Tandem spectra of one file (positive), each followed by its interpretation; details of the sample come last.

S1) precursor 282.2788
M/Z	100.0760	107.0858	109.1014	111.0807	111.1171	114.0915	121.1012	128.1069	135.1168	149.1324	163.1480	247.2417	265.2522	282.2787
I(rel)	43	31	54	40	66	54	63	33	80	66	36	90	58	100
assignment	C5H10NO+ (loss of C13H26)	C8H11+ (loss of C10H25NO)	C8H13+ (loss of C10H23NO)	C7H11O+ (loss of C11H25N)	C8H15+ (loss of C10H21NO)	C6H12NO+ (loss of C12H24)	-	C7H14NO+ (loss of C11H22)	C10H15+ (loss of C8H21NO)	C11H17+ (loss of C7H19NO)	-	C18H31+ (loss of H2O + NH3)	C18H33O+ (loss of NH3)	C18H36NO+ (precursor)
Interpretation: C18H35NO, [M+H]+: FA 18:1 amide or an isomer (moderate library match). The chain is known only by its carbons and double bonds. (fatty acid amide). RT = 392 s

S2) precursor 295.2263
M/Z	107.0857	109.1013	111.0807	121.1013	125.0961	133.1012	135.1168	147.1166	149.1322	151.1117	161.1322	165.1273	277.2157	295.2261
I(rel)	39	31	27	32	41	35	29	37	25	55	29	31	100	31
assignment	C8H11+ (loss of C10H20O3)	C8H13+ (loss of C10H18O3)	C7H11O+ (loss of C11H20O2)	-	-	C10H13+ (loss of C8H18O3)	C10H15+ (loss of C8H16O3)	C11H15+ (loss of C7H16O3)	C11H17+ (loss of C7H14O3)	C10H15O+ (loss of C8H16O2)	C12H17+ (loss of C6H14O3)	C11H17O+ (loss of C7H14O2)	C18H29O2+ (loss of H2O)	C18H31O3+ (precursor)
Interpretation: C18H30O3, [M+H]+: FA 18:3;O or an isomer (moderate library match). Only the carbons, unsaturation and extra oxygens of the chain are known. RT = 226 s

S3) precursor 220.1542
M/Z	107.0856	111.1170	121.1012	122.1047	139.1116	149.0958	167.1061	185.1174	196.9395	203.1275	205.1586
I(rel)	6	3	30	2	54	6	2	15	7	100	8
assignment	C8H11+ (loss of C2H11NO4)	C8H15+ (loss of C2H7NO4)	-	-	C9H15O+ (loss of CH7NO3)	C10H13O+ (loss of H9NO3)	C10H15O2+ (loss of 2 H2O + NH3)	C10H17O3+ (loss of H2O + NH3)	-	C10H19O4+ (loss of NH3)	-
Interpretation: [M+NH4]+ of C10H18O4. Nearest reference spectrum Sebacic acid, C(CCCCCCC(=O)O)CC(=O)O; the fit is partial, so an isomer is as likely. Lipid shorthand: FA 10:1;O2. Class: Lipids and lipid-like molecules > Fatty Acyls. RT = 190 s

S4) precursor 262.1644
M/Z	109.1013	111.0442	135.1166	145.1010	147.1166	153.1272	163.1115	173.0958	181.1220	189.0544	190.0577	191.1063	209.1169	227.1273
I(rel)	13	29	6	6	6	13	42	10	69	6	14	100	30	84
assignment	C8H13+ (loss of C4H11NO5)	C6H7O2+ (loss of C6H17NO3)	C10H15+ (loss of C2H9NO5)	C11H13+ (loss of CH11NO5)	C11H15+ (loss of CH9NO5)	C10H17O+ (loss of C2H7NO4)	C11H15O+ (loss of CH9NO4)	C12H13O+ (loss of H11NO4)	C11H17O2+ (loss of CH7NO3)	-	-	C12H15O2+ (loss of H9NO3)	C12H17O3+ (loss of 2 H2O + NH3)	C12H19O4+ (loss of H2O + NH3)
Interpretation: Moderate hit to 4-Oxododecanedioic acid, O=C(O)CCCCCCCC(=O)CCC(=O)O; C12H20O5 as [M+NH4]+. The formula is firmer than the structure. Shorthand FA 12:2;O3. RT = 180 s

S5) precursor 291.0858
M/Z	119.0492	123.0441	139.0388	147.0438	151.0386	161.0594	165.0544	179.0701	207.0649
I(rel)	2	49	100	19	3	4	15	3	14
assignment	C8H7O+ (loss of C7H8O5)	C7H7O2+ (loss of C8H8O4)	C7H7O3+ (loss of C8H8O3)	C9H7O2+ (loss of C6H8O4)	C8H7O3+ (loss of C7H8O3)	C10H9O2+ (loss of C5H6O4)	C9H9O3+ (loss of C6H6O3)	C10H11O3+ (loss of C5H4O3)	C11H11O4+ (loss of C4H4O2)
Interpretation: [M+H]+ of epicatechin (C15H14O6); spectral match. Oc1cc(O)c2c(c1)OC(c1ccc(O)c(O)c1)C(O)C2 Ambiguous: 3`,4,4`,5,7-Pentahydroxyflavan (Oc1cc(O)c2c(c1)OC(c1ccc(O)c(O)c1)CC2O) fits too. Class: Phenylpropanoids and polyketides / Flavonoids. RT = 110 s

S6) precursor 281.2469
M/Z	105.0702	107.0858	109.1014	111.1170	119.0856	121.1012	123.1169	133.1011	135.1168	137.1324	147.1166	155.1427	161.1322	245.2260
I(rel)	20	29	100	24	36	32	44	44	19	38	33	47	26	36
assignment	C8H9+ (loss of C10H24O2)	C8H11+ (loss of C10H22O2)	C8H13+ (loss of C10H20O2)	C8H15+ (loss of C10H18O2)	C9H11+ (loss of C9H22O2)	-	C9H15+ (loss of C9H18O2)	C10H13+ (loss of C8H20O2)	C10H15+ (loss of C8H18O2)	C10H17+ (loss of C8H16O2)	C11H15+ (loss of C7H18O2)	-	-	C18H29+ (loss of 2 H2O)
Interpretation: Tentative: FA 18:2 (C18H32O2, [M+H]+). The chain is known only by its carbons and double bonds. RT = 365 s

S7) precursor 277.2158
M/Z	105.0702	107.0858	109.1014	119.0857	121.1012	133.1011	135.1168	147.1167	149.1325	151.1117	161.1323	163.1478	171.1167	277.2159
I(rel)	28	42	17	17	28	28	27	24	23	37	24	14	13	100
assignment	C8H9+ (loss of C10H20O2)	C8H11+ (loss of C10H18O2)	C8H13+ (loss of C10H16O2)	C9H11+ (loss of C9H18O2)	-	C10H13+ (loss of C8H16O2)	C10H15+ (loss of C8H14O2)	C11H15+ (loss of C7H14O2)	C11H17+ (loss of C7H12O2)	C10H15O+ (loss of C8H14O)	C12H17+ (loss of C6H12O2)	C12H19+ (loss of C6H10O2)	-	C18H29O2+ (precursor)
Interpretation: C18H28O2, [M+H]+: FA 18:4 or an isomer (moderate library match). RT = 336 s

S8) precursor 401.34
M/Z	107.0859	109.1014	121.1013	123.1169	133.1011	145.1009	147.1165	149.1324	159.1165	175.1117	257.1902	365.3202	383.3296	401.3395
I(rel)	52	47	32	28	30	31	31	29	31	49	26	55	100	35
assignment	C8H11+	C8H13+	-	C9H15+	C10H13+	C11H13+	C11H15+	C11H17+	C12H15+	C12H15O+	-	C27H41+ (loss of 2 H2O)	C27H43O+ (loss of H2O)	C27H45O2+ (precursor)
Interpretation: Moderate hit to 7-Oxocholesterol, C12C(=O)C=C3CC(O)CCC3(C)C1CCC1(C)C(C(C)CCCC(C)C)CCC21; C27H44O2 as [M+H]+. The formula is firmer than the structure. RT = 459 s

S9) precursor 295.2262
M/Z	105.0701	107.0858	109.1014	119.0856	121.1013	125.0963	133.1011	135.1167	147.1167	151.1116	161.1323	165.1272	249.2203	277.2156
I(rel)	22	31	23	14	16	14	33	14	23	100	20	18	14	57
assignment	C8H9+ (loss of C10H22O3)	C8H11+ (loss of C10H20O3)	C8H13+ (loss of C10H18O3)	C9H11+ (loss of C9H20O3)	-	-	C10H13+ (loss of C8H18O3)	C10H15+ (loss of C8H16O3)	C11H15+ (loss of C7H16O3)	C10H15O+ (loss of C8H16O2)	C12H17+ (loss of C6H14O3)	C11H17O+ (loss of C7H14O2)	C17H29O+ (loss of CH2O2)	C18H29O2+ (loss of H2O)
Interpretation: C18H30O3, [M+H]+: FA 18:3;O or an isomer (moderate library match). Belongs to fatty acid. RT = 333 s

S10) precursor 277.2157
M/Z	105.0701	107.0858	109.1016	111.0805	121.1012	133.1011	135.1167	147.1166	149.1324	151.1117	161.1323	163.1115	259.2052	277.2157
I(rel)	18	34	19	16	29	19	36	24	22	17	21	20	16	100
assignment	C8H9+ (loss of C10H20O2)	C8H11+ (loss of C10H18O2)	C8H13+ (loss of C10H16O2)	C7H11O+ (loss of C11H18O)	-	C10H13+ (loss of C8H16O2)	C10H15+ (loss of C8H14O2)	C11H15+ (loss of C7H14O2)	C11H17+ (loss of C7H12O2)	C10H15O+ (loss of C8H14O)	C12H17+ (loss of C6H12O2)	C11H15O+ (loss of C7H14O)	C18H27O+ (loss of H2O)	C18H29O2+ (precursor)
Interpretation: Level 3: C18H28O2 | [M+H]+ | FA 18:4 or isomer. The chain is known only by its carbons and double bonds. RT = 228 s

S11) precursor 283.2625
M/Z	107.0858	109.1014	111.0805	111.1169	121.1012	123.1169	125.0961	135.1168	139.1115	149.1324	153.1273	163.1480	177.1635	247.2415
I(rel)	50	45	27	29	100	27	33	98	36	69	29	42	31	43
assignment	C8H11+ (loss of C10H24O2)	C8H13+ (loss of C10H22O2)	C7H11O+ (loss of C11H24O)	C8H15+ (loss of C10H20O2)	-	C9H15+ (loss of C9H20O2)	C8H13O+ (loss of C10H22O)	C10H15+ (loss of C8H20O2)	C9H15O+ (loss of C9H20O)	C11H17+ (loss of C7H18O2)	C10H17O+ (loss of C8H18O)	-	-	C18H31+ (loss of 2 H2O)
Interpretation: C18H34O2, [M+H]+: FA 18:1 or an isomer (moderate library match). The chain is known only by its carbons and double bonds. RT = 345 s

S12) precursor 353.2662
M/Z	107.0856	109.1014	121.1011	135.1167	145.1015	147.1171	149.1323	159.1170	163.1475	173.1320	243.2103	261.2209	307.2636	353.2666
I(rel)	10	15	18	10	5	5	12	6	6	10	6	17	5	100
assignment	C8H11+	C8H13+	-	C10H15+	C11H13+	C11H15+	C11H17+	C12H15+ (loss of C9H22O4)	C12H19+ (loss of C9H18O4)	C13H17+ (loss of C8H20O4)	C18H27+ (loss of C3H10O4)	C18H29O+ (loss of C3H8O3)	-	C21H37O4+ (precursor)
Interpretation: Level 3: C21H36O4 | [M+H]+ | MG 18:3 or isomer. RT = 390 s

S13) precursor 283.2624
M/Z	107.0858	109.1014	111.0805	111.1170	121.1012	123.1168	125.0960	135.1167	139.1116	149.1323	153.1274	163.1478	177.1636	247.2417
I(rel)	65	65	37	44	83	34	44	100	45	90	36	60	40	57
assignment	C8H11+ (loss of C10H24O2)	C8H13+ (loss of C10H22O2)	C7H11O+ (loss of C11H24O)	C8H15+ (loss of C10H20O2)	-	C9H15+ (loss of C9H20O2)	C8H13O+ (loss of C10H22O)	C10H15+ (loss of C8H20O2)	C9H15O+ (loss of C9H20O)	C11H17+ (loss of C7H18O2)	C10H17O+ (loss of C8H18O)	-	-	C18H31+ (loss of 2 H2O)
Interpretation: Level 3: C18H34O2 | [M+H]+ | FA 18:1 or isomer. Class: fatty acid. RT = 396 s

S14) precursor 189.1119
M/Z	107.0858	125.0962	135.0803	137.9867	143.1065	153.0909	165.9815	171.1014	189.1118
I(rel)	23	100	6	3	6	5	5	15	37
assignment	C8H11+ (loss of CH6O4)	C8H13O+ (loss of CH2O2 + H2O)	C9H11O+ (loss of 3 H2O)	-	C8H15O2+ (loss of CH2O2)	C9H13O2+ (loss of 2 H2O)	-	C9H15O3+ (loss of H2O)	C9H17O4+ (precursor)
Interpretation: Level 3: C9H16O4 | [M+H]+ | Azelaic acid or isomer | O=C(O)CCCCCCCC(=O)O. Compound class: Lipids and lipid-like molecules / Fatty Acyls. RT = 134 s

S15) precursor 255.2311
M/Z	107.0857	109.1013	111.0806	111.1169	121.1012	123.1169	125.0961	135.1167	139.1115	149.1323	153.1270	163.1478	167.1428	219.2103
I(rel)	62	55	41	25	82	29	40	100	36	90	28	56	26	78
assignment	C8H11+ (loss of C8H20O2)	C8H13+ (loss of C8H18O2)	C7H11O+ (loss of C9H20O)	C8H15+ (loss of C8H16O2)	-	C9H15+ (loss of C7H16O2)	C8H13O+ (loss of C8H18O)	C10H15+ (loss of C6H16O2)	C9H15O+ (loss of C7H16O)	-	C10H17O+ (loss of C6H14O)	-	C11H19O+ (loss of C5H12O)	-
Interpretation: Tentative: FA 16:1 (C16H30O2, [M+H]+). Compound class: fatty acid. RT = 386 s

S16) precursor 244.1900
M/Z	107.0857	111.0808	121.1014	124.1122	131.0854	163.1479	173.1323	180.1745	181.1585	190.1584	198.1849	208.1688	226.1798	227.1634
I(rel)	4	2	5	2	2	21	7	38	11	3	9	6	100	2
assignment	C8H11+ (loss of C5H15NO3)	C7H11O+ (loss of C6H15NO2)	-	-	-	C12H19+ (loss of CH7NO3)	C13H17+ (loss of H9NO3)	C12H22N+ (loss of CH2O2 + H2O)	C12H21O+ (loss of CH5NO2)	-	C12H24NO+ (loss of CH2O2)	-	C13H24NO2+ (loss of H2O)	-
Interpretation: N-Undecanoylglycine, C13H25NO3, [M+H]+, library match (level 2). SMILES CCCCCCCCCCC(=O)NCC(=O)O Chain, branch and double-bond positions are not determined. Compound class: Organic acids and derivatives > Carboxylic acids and derivatives. RT = 223 s

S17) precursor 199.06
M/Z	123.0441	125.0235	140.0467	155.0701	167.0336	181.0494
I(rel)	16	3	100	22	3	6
assignment	C7H7O2+ (loss of C2H4O3)	C6H5O3+ (loss of C3H6O2)	C7H8O3+•	C8H11O3+ (loss of CO2)	C8H7O4+ (loss of CH4O)	C9H9O4+ (loss of H2O)
Interpretation: Neutral formula C9H10O5 ([M+H]+); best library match Syringic acid, SMILES COc1cc(C(=O)O)cc(OC)c1O. Class: Benzenoids / Benzene and substituted derivatives. RT = 155 s

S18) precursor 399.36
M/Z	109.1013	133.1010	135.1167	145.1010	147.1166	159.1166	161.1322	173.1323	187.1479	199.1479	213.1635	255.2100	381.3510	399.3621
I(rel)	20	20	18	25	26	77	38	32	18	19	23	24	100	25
assignment	-	C10H13+	C10H15+	C11H13+	C11H15+	C12H15+	C12H17+	C13H17+	C14H19+	C15H19+	C16H21+ (loss of C12H26O)	C19H27+ (loss of C9H20O)	C28H45+ (loss of H2O)	C28H47O+ (precursor)
Interpretation: Tentative: Brassicasterol (C28H46O, [M+H]+), CC(C)C(C)C=CC(C)C1CCC2C3CC=C4CC(O)CCC4(C)C3CCC12C, or a close isomer. Belongs to Lipids and lipid-like molecules > Steroids and steroid derivatives. RT = 441 s

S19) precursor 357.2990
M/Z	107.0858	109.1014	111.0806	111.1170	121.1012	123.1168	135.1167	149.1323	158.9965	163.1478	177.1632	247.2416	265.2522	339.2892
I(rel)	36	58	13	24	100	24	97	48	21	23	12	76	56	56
assignment	C8H11+	C8H13+	C7H11O+	C8H15+	-	C9H15+	C10H15+	C11H17+	-	C12H19+ (loss of C9H22O4)	C13H21+ (loss of C8H20O4)	C18H31+ (loss of C3H10O4)	C18H33O+ (loss of C3H8O3)	C21H39O3+ (loss of H2O)
Interpretation: Tentative: MG 18:1 (C21H40O4, [M+H]+). Belongs to monoacylglycerol. RT = 394 s

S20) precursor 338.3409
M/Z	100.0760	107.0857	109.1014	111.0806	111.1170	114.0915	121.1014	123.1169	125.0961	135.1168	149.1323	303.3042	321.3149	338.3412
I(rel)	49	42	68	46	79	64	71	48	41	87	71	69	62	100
assignment	C5H10NO+	C8H11+	C8H13+	-	C8H15+	C6H12NO+	-	C9H15+	C8H13O+	C10H15+	C11H17+ (loss of C11H27NO)	C22H39+ (loss of H2O + NH3)	C22H41O+ (loss of NH3)	C22H44NO+ (precursor)
Interpretation: Lipid FA 22:1 amide (C22H43NO, [M+H]+), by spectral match. Compound class: fatty acid amide. RT = 458 s

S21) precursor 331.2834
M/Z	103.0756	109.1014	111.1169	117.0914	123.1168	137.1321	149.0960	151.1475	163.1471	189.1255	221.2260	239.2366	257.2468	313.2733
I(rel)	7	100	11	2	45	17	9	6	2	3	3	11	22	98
assignment	-	C8H13+	C8H15+	-	C9H15+	C10H17+ (loss of C9H22O4)	-	C11H19+ (loss of C8H20O4)	-	-	C16H29+ (loss of C3H10O4)	C16H31O+ (loss of C3H8O3)	C16H33O2+ (loss of C3H6O2)	C19H37O3+ (loss of H2O)
Interpretation: [M+H]+ of C19H38O4. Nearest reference: MG 16:0; the fit is partial. Belongs to monoacylglycerol. RT = 385 s

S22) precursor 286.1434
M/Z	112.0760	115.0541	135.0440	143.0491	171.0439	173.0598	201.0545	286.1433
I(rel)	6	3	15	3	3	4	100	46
assignment	C6H10NO+ (loss of C11H10O2)	C9H7+ (loss of C8H13NO3)	C8H7O2+ (loss of C9H13NO)	C10H7O+ (loss of C7H13NO2)	C11H7O2+ (loss of C6H13NO)	C11H9O2+ (loss of C6H11NO)	C12H9O3+ (loss of C5H11N)	C17H20NO3+ (precursor)
Interpretation: Piperine, C17H19NO3, [M+H]+, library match (level 2). SMILES O=C(C=CC=Cc1ccc2c(c1)OCO2)N1CCCCC1. Class: Alkaloids and derivatives. RT = 269 s

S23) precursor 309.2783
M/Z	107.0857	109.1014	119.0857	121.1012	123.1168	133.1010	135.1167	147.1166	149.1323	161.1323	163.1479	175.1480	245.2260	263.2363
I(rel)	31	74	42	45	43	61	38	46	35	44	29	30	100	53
assignment	C8H11+	C8H13+	C9H11+ (loss of C11H26O2)	-	C9H15+ (loss of C11H22O2)	C10H13+ (loss of C10H24O2)	C10H15+ (loss of C10H22O2)	C11H15+ (loss of C9H22O2)	C11H17+ (loss of C9H20O2)	C12H17+ (loss of C8H20O2)	C12H19+ (loss of C8H18O2)	-	C18H29+ (loss of C2H8O2)	C18H31O+ (loss of C2H6O)
Interpretation: [M+H]+ of C20H36O2. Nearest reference: FA 18:2 ethyl ester; the fit is partial. Class: fatty acid ester. RT = 401 s

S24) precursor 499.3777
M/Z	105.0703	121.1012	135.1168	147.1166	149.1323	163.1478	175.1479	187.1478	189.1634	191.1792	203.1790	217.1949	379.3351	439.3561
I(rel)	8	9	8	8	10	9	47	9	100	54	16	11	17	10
assignment	C8H9+	-	C10H15+	C11H15+	C11H17+	C12H19+	C13H19+	-	C14H21+	C14H23+	C15H23+	C16H25+	-	C30H47O2+ (loss of C2H4O2)
Interpretation: C32H50O4, [M+H]+: Ursolic acid 3-acetate or an isomer (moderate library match). CC(=O)OC1CCC2(C)C(CCC3(C)C2CC=C2C4C(C)C(C)CCC4(C(=O)O)CCC23C)C1(C)C Ambiguous: Oleanolic acid 3-acetate (CC(=O)OC1CCC2(C)C(CCC3(C)C2CC=C2C4CC(C)(C)CCC4(C(=O)O)CCC23C)C1(C)C) fits too. RT = 408 s

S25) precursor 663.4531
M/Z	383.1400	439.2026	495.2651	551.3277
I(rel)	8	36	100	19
assignment	C22H24O4P+	C26H32O4P+	C30H40O4P+ (loss of C12H24)	C34H48O4P+ (loss of C8H16)
Interpretation: [M+H]+ of Tris(2,4-di-tert-butylphenyl)phosphate (C42H63O4P); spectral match. CC(C)(C)c1ccc(OP(=O)(Oc2ccc(C(C)(C)C)cc2C(C)(C)C)Oc2ccc(C(C)(C)C)cc2C(C)(C)C)c(C(C)(C)C)c1 Isomers are not excluded. Belongs to Organic acids and derivatives / Organic phosphoric acids and derivatives. RT = 530 s

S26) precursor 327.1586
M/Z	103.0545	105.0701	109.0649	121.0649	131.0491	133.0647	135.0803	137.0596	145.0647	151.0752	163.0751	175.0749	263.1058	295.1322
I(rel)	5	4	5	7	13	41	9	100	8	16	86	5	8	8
assignment	C8H7+	C8H9+	C7H9O+	C8H9O+	C9H7O+ (loss of C11H16O3)	C9H9O+ (loss of C11H14O3)	C9H11O+ (loss of C11H12O3)	C8H9O2+ (loss of C12H14O2)	C10H9O+ (loss of C10H14O3)	C9H11O2+ (loss of C11H12O2)	C10H11O2+ (loss of C10H12O2)	C11H11O2+ (loss of C9H12O2)	C18H15O2+ (loss of C2H8O2)	C19H19O3+ (loss of CH4O)
Interpretation: Level 2: Secoisolariciresinol | C20H26O6 | [M+H-2H2O]+ | C(CO)(Cc1ccc(O)c(OC)c1)C(CO)Cc1ccc(O)c(OC)c1. RT = 162 s

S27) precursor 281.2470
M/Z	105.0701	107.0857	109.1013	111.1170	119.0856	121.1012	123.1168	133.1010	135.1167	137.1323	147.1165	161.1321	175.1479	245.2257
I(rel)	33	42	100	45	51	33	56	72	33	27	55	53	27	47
assignment	C8H9+ (loss of C10H24O2)	C8H11+ (loss of C10H22O2)	C8H13+ (loss of C10H20O2)	C8H15+ (loss of C10H18O2)	C9H11+ (loss of C9H22O2)	-	C9H15+ (loss of C9H18O2)	C10H13+ (loss of C8H20O2)	C10H15+ (loss of C8H18O2)	C10H17+ (loss of C8H16O2)	C11H15+ (loss of C7H18O2)	-	-	C18H29+ (loss of 2 H2O)
Interpretation: Tentative: FA 18:2 (C18H32O2, [M+H]+). RT = 302 s

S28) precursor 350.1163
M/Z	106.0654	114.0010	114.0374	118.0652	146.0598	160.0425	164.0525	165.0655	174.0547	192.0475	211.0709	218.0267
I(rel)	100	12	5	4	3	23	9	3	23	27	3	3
assignment	C7H8N+	C4H4NOS+	C5H8NS+	C8H8N+	C9H8NO+	C6H10NO2S+ (loss of C10H10N2O2)	C9H10NS+ (loss of C7H10N2O4)	C8H9N2O2+ (loss of C8H11NO2S)	C10H8NO2+ (loss of C6H12N2O2S)	C10H10NOS+ (loss of C6H10N2O3)	C9H11N2O4+ (loss of C7H9NS)	C11H8NO2S+ (loss of C5H12N2O2)
Interpretation: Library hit: Ampicillin; C16H19N3O4S; [M+H]+; O=C1C(NC(=O)C(N)c2ccccc2)C2SC(C)(C)C(C(=O)O)N12. RT = 86 s

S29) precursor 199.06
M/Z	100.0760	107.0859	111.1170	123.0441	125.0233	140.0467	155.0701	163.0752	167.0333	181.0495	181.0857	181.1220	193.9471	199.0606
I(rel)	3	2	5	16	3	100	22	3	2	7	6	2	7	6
assignment	-	-	-	C7H7O2+ (loss of C2H4O3)	C6H5O3+ (loss of C3H6O2)	C7H8O3+•	C8H11O3+ (loss of CO2)	-	C8H7O4+ (loss of CH4O)	C9H9O4+ (loss of H2O)	-	-	-	C9H11O5+ (precursor)
Interpretation: Level 3: C9H10O5 | [M+H]+ | Syringic acid or isomer | COc1cc(C(=O)O)cc(OC)c1O. RT = 78 s

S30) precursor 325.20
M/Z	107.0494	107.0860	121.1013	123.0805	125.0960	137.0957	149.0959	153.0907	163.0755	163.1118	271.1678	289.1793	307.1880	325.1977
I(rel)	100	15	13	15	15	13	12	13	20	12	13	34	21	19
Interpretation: Unknown. RT = 219 s

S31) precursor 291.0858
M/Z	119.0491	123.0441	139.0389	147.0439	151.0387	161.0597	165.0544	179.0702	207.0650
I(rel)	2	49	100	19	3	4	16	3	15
assignment	C8H7O+ (loss of C7H8O5)	C7H7O2+ (loss of C8H8O4)	C7H7O3+ (loss of C8H8O3)	C9H7O2+ (loss of C6H8O4)	C8H7O3+ (loss of C7H8O3)	C10H9O2+ (loss of C5H6O4)	C9H9O3+ (loss of C6H6O3)	C10H11O3+ (loss of C5H4O3)	C11H11O4+ (loss of C4H4O2)
Interpretation: Level 2: epicatechin | C15H14O6 | [M+H]+ | Oc1cc(O)c2c(c1)OC(c1ccc(O)c(O)c1)C(O)C2 Alternative with the same formula: 3`,4,4`,5,7-Pentahydroxyflavan (Oc1cc(O)c2c(c1)OC(c1ccc(O)c(O)c1)CC2O). RT = 40 s

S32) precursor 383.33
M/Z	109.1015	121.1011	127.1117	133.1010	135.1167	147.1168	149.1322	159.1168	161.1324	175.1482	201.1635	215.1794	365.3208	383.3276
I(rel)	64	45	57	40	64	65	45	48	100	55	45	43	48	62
assignment	C8H13+	-	C8H15O+	C10H13+	C10H15+	C11H15+	C11H17+	C12H15+	C12H17+	C13H19+	C15H21+ (loss of C12H22O)	C16H23+ (loss of C11H20O)	C27H41+ (loss of H2O)	C27H43O+ (precursor)
Interpretation: Putatively 24-oxocholesterol (LMST01010133) (C27H44O2, [M+H-H2O]+): CC(C)C(=O)CCC(C)C1CCC2C3CC=C4CC(O)CCC4(C)C3CCC12C. (Lipids and lipid-like molecules > Steroids and steroid derivatives). RT = 409 s

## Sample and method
The study covers: Homo sapiens, Felis catus
MS platform: qExactive
Method: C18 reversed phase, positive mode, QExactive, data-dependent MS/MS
Extract: 70% methanol swab extract
Study: Fermentation Festival Samples GNPS
MassIVE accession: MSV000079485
